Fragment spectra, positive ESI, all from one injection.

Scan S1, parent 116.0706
42.0338 | 47% [C2H4N+ (C3H6O2 lost)] / 44.0503 | 100% [C2H6N+ (C3H4O2 lost)] / 45.0340 | 11% [C2H5O+ (C3H5NO lost)] / 56.0504 | 39% [C3H6N+ (C2H4O2 lost)] / 57.0573 | 10% / 70.0651 | 91% [C4H8N+ (CH2O2 lost)] / 71.0721 | 10%
Best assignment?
Ion formula C5H10NO2+; adduct and structure open. Confidence 1.00. RT = 16.8 min

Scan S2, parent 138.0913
42.0344 | 7% [C2H4N+ (C6H8O lost)] / 55.0542 | 12% [C4H7+ (C4H5NO lost)] / 65.0377 | 5% [C5H5+ (C3H7NO lost)] / 77.0371 | 5% / 78.0338 | 4% [C5H4N+ (C3H8O lost)] / 79.0522 | 3% / 80.0510 | 4% / 92.0488 | 48% [C6H6N+ (C2H6O lost)] / 93.0583 | 19% / 93.0709 | 10% / 94.0654 | 99% [C6H8N+ (C2H4O lost)] / 95.0724 | 30% / 96.0808 | 21% [C6H10N+ (C2H2O lost)] / 97.0718 | 4% / 108.0750 | 5% / 109.0583 | 5% / 110.0961 | 12% [C7H12N+ (CO lost)] / 120.0793 | 12% / 121.0896 | 37% / 138.0913 | 100% [precursor]
Identity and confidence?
Ion formula C8H12NO+; adduct and structure open. Likely class: Pyridines and derivatives. Confidence 1.00. RT = 18.3 min.
Ranked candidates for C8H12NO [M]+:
- 1-hydroxy-2,3,6-trimethylpyridin-1-ium, Cc1ccc(C)[n+](O)c1C (9%)
- 1-hydroxy-3,4,5-trimethylpyridin-1-ium, Cc1c[n+](O)cc(C)c1C (7%)
- 1-hydroxy-2,3,4-trimethylpyridin-1-ium, Cc1cc[n+](O)c(C)c1C (5%)
- 1-hydroxy-2,4,6-trimethylpyridin-1-ium, Cc1cc(C)[n+](O)c(C)c1 (5%)
- none of these (74%)

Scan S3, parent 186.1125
41.0388 | 12% [C3H5+] / 44.0502 | 2% [C2H6N+] / 56.0498 | 18% [C3H6N+] / 57.0332 | 12% [C3H5O+] / 57.0696 | 6% [C4H9+] / 65.0380 | 2% [C5H5+] / 67.0545 | 22% [C5H7+] / 70.0664 | 3% / 71.0479 | 3% / 72.0817 | 4% [C4H10N+] / 74.0596 | 7% [C3H8NO+] / 74.0967 | 3% [C4H12N+] / 94.0653 | 2% [C6H8N+ (C3H8O3 lost)] / 95.0493 | 25% [C6H7O+ (C3H9NO2 lost)] / 99.0460 | 2% / 108.0430 | 2% / 108.0787 | 2% / 113.0580 | 6% / 122.0970 | 6% [C8H12N+ (CH2O2 + H2O lost)] / 124.1109 | 6% / 126.0908 | 50% [C7H12NO+ (C2H4O2 lost)] / 127.0255 | 3% / 130.1585 | 7% / 132.0794 | 2% / 150.0903 | 3% [C9H12NO+ (2 H2O lost)] / 157.1003 | 3% / 168.1013 | 40% [C9H14NO2+ (H2O lost)] / 186.1124 | 100% [precursor]
Identity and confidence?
Ion formula C9H16NO3+; adduct and structure open. Confidence 0.92. RT = 18.4 min

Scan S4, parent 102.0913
56.0489 | 8% [C3H6N+ (C2H6O lost)] / 58.0652 | 100% [C3H8N+ (C2H4O lost)] / 59.0728 | 51% / 102.0904 | 8% [precursor]
Annotation?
Ion formula C5H12NO+; adduct and structure open. Likely class: Organonitrogen compounds. Confidence 0.97. RT = 18.6 min

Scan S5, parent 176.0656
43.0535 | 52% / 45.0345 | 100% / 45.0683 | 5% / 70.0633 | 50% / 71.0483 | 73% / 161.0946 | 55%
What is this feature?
Not annotated. RT = 19.0 min

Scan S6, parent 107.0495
42.0337 | 6% / 51.0233 | 16% [C4H3+ (C3H4O lost)] / 52.0270 | 4% / 53.0408 | 11% / 77.0385 | 100% [C6H5+ (CH2O lost)] / 79.0538 | 32% [C6H7+ (CO lost)] / 80.0498 | 7% / 91.0539 | 4%
Annotation?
Ion formula C7H7O+; adduct and structure open. Confidence 1.00. RT = 19.2 min

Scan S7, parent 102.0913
58.0651 | 94% [C3H8N+ (C2H4O lost)] / 59.0733 | 100% / 72.0804 | 3% / 76.0302 | 6% / 102.0907 | 22% [precursor]
Which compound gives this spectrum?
Ion formula C5H12NO+; adduct and structure open. Likely class: Organonitrogen compounds. Confidence 0.97. RT = 19.3 min

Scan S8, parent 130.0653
41.0381 | 34% [C3H5+ (C6H3N lost)] / 51.0223 | 8% [C4H3+ (C5H5N lost)] / 55.0547 | 18% / 56.0483 | 3% / 57.0079 | 8% / 57.0691 | 18% / 74.0986 | 2% / 77.0381 | 31% [C6H5+ (C3H3N lost)] / 85.0490 | 4% / 103.0536 | 33% [C8H7+ (HCN lost)] / 128.0473 | 7% / 130.0642 | 100% [precursor]
Identity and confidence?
Ion formula C9H8N+; adduct and structure open. Confidence 0.94. RT = 19.6 min

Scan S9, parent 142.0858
53.9389 | 7% / 55.0170 | 3% / 56.0487 | 12% [C3H6N+ (C4H6O2 lost)] / 68.0475 | 6% / 69.0552 | 9% / 70.0651 | 100% [C4H8N+ (C3H4O2 lost)] / 96.0816 | 39% [C6H10N+ (CH2O2 lost)] / 97.0736 | 11% / 115.0533 | 71% / 116.0486 | 12% / 140.0491 | 24% / 142.0845 | 26%
Best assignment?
Ion formula C7H12NO2+; adduct and structure open. Confidence 0.99. RT = 19.7 min

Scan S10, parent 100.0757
44.0498 | 100% [C2H6N+ (C3H4O lost)] / 45.0337 | 15% [C2H5O+ (C3H5N lost)] / 55.0526 | 10% / 67.0419 | 36% / 69.0340 | 10% [C4H5O+ (CH5N lost)] / 70.0663 | 7% / 72.0787 | 17% / 82.0654 | 14% [C5H8N+ (H2O lost)] / 100.0770 | 13%
What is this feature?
Ion formula C5H10NO+; adduct and structure open. Confidence 0.99. RT = 20.1 min

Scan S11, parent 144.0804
41.0390 | 3% [C3H5+] / 58.0650 | 19% / 71.0736 | 4% / 77.0385 | 4% [C6H5+ (C4H5N lost)] / 84.0794 | 12% / 91.0533 | 9% [C7H7+ (C3H3N lost)] / 98.0973 | 5% / 104.0482 | 3% / 115.0552 | 10% / 116.0591 | 6% / 117.0561 | 13% / 117.0695 | 59% [C9H9+ (HCN lost)] / 118.0648 | 11% [C8H8N+ (C2H2 lost)] / 127.0541 | 13% [C10H7+ (NH3 lost)] / 128.0469 | 5% / 128.0586 | 4% / 129.0551 | 2% / 142.0658 | 4% / 144.0816 | 100% [precursor]
What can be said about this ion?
Ion formula C10H10N+; adduct and structure open. May be an in-source fragment. Confidence 1.00. RT = 20.5 min

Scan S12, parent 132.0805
41.0386 | 6% [C3H5+ (C6H5N lost)] / 44.0498 | 36% [C2H6N+ (C7H4 lost)] / 55.0549 | 4% / 57.0569 | 6% / 58.0654 | 4% / 69.0694 | 23% / 73.0646 | 5% / 77.0389 | 6% [C6H5+ (C3H5N lost)] / 86.0962 | 56% / 88.0759 | 4% / 93.0555 | 4% / 104.0475 | 3% / 105.0699 | 18% [C8H9+ (HCN lost)] / 115.0545 | 21% [C9H7+ (NH3 lost)] / 117.0570 | 100% [C8H7N+•] / 130.0641 | 9% / 132.0806 | 48% [precursor]
Which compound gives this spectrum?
Ion formula C9H10N+; adduct and structure open. Likely class: Indoles and derivatives. Confidence 1.00. RT = 20.6 min

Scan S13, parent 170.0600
70.0663 | 29% / 89.0378 | 24% [C7H5+ (C4H3NO lost)] / 95.0714 | 12% / 115.0545 | 35% [C9H7+ (C2HNO lost)] / 142.0650 | 52% [C10H8N+ (CO lost)] / 142.1097 | 2% / 142.1553 | 2% / 170.0599 | 100% [precursor]
What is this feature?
Ion formula C11H8NO+; adduct and structure open. Confidence 1.00. RT = 20.7 min.
Ranked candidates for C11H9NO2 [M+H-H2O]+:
- 3-amino-2-naphthoic acid, Nc1cc2ccccc2cc1C(=O)O (30%)
- Indoleacrylic acid, O=C(O)C=Cc1c[nH]c2ccccc12 (20%)
- none of these (50%)

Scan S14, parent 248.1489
43.0157 | 9% / 60.0815 | 90% [C3H10N+] / 74.0594 | 14% [C3H8NO+] / 79.0558 | 8% / 85.0283 | 100% [C4H5O2+] / 86.0816 | 7% / 87.0425 | 8% / 103.0384 | 60% [C4H7O3+] / 105.0536 | 20% [C4H9O3+] / 189.0731 | 20% / 230.1415 | 22% / 248.1511 | 37% [precursor]
Best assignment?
CAR 4:0;O, C11H21NO5, [M+H]+; acylcarnitine by its class-specific fragments. Only the carbons, unsaturation and extra oxygens of the chain are known. RT = 21.6 min

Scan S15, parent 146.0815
59.0665 | 6% / 60.0812 | 21% [C3H10N+ (C3H2O3 lost)] / 82.0652 | 86% [C5H8N+ (CH2O2 + H2O lost)] / 85.0275 | 16% [C4H5O2+ (C2H7NO lost)] / 87.0427 | 4% / 100.0752 | 100% [C5H10NO+ (CH2O2 lost)] / 101.0699 | 7% / 102.0909 | 19% [C5H12NO+ (CO2 lost)] / 131.0706 | 10%
What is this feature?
C6H12NO3+; most likely C6H11NO3 as [M+H]+. No structure assigned. Likely class: Carboxylic acids and derivatives. Confidence 0.95. RT = 22.3 min.
Ranked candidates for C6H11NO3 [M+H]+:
- CN1CC(O)CC1C(=O)O (23%)
- O=C(O)C1CCC(O)CN1 (9%)
- none of these (68%)

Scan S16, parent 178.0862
91.0540 | 23% [C7H7+ (C3H5NO2 lost)] / 106.0610 | 1% / 119.0485 | 12% [C8H7O+ (C2H5NO lost)] / 120.0877 | 7% / 133.0877 | 19% / 133.1275 | 1% / 133.8200 | 4% / 178.0869 | 100% [precursor]
What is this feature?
C10H12NO2+; most likely C10H11NO2 as [M+H]+. No structure assigned. Confidence 0.96. RT = 22.5 min.
Ranked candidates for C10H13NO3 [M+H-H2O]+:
- N-Acetyldopamine, CC(=O)NCCc1ccc(O)c(O)c1 (18%)
- none of these (82%)

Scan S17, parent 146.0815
60.0811 | 5% [C3H10N+ (C3H2O3 lost)] / 67.0409 | 7% / 82.0653 | 81% [C5H8N+ (CH2O2 + H2O lost)] / 87.0419 | 6% / 100.0758 | 100% [C5H10NO+ (CH2O2 lost)] / 118.0641 | 6% / 146.0800 | 11% [precursor]
What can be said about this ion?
C6H12NO3+; most likely C6H11NO3 as [M+H]+. No structure assigned. Likely class: Carboxylic acids and derivatives. Confidence 0.99. RT = 22.8 min.
Ranked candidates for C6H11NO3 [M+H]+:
- CN1CC(O)CC1C(=O)O (24%)
- O=C(O)C1CCC(O)CN1 (9%)
- none of these (67%)

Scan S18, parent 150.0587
42.0336 | 15% / 56.0500 | 100% [C3H6N+ (C2H6O2S lost)] / 58.9946 | 5% [C2H3S+ (C3H9NO2 lost)] / 61.0106 | 18% [C2H5S+ (C3H7NO2 lost)] / 63.0316 | 8% / 74.0236 | 15% [C2H4NO2+ (C3H8S lost)] / 75.0239 | 8% / 76.0012 | 12% / 85.0297 | 9% / 94.0371 | 6% / 102.0541 | 9% [C4H8NO2+ (CH4S lost)] / 133.0315 | 23% [C5H9O2S+ (NH3 lost)]
Best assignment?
Formula C5H11NO2S, ion [M+H]+. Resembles Methionine (CSCCC(N)C(=O)O) but not peak for peak; possibly an isomer. RT = 23.0 min

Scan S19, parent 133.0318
41.0398 | 9% / 44.9799 | 96% [CHS+ (C4H8O2 lost)] / 45.0338 | 21% [C2H5O+ (C3H4OS lost)] / 57.0325 | 14% [C3H5O+ (C2H4OS lost)] / 58.9955 | 35% [C2H3S+ (C3H6O2 lost)] / 61.0110 | 100% [C2H5S+ (C3H4O2 lost)] / 68.0246 | 9% / 70.9953 | 23% [C3H3S+ (C2H6O2 lost)] / 72.0022 | 4% / 74.9912 | 11% / 77.0363 | 5% / 85.0114 | 7% [C4H5S+ (CH4O2 lost)] / 85.0276 | 14% [C4H5O2+ (CH4S lost)] / 87.0263 | 79% [C4H7S+ (CH2O2 lost)] / 104.9989 | 12% / 105.0676 | 12%
What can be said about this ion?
C5H9O2S+; most likely C5H8O2S as [M+H]+. No structure assigned. Confidence 0.95. RT = 23.0 min.
Ranked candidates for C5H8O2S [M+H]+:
- 3-methylsulfanyloxolan-2-one, CSC1CCOC1=O (23%)
- none of these (77%)

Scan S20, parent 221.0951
44.0495 | 10% [C2H6N+] / 45.0337 | 18% [C2H5O+] / 56.0502 | 96% [C3H6N+] / 61.0111 | 30% [C2H5S+] / 74.0601 | 42% [C3H8NO+] / 84.9620 | 11% / 104.0520 | 100% [C4H10NS+] / 109.0811 | 4% / 123.0781 | 19% / 126.0961 | 4% / 143.0689 | 8% / 145.0993 | 14% / 173.0904 | 35%
What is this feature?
C8H17N2O3S+; most likely C8H16N2O3S as [M+H]+. No structure assigned. Likely class: Carboxylic acids and derivatives. Confidence 0.96. RT = 24.2 min.
Ranked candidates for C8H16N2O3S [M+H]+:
- H-Met-Ala-OH, CSCCC(N)C(=O)NC(C)C(=O)O (43%)
- Alanyl-methionine, CSCCC(NC(=O)C(C)N)C(=O)O (21%)
- none of these (36%)

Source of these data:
Organism: Homo sapiens
Mass spectrometer: 6545 Q-TOF LC/MS
Dose: 10 uL injection
Title: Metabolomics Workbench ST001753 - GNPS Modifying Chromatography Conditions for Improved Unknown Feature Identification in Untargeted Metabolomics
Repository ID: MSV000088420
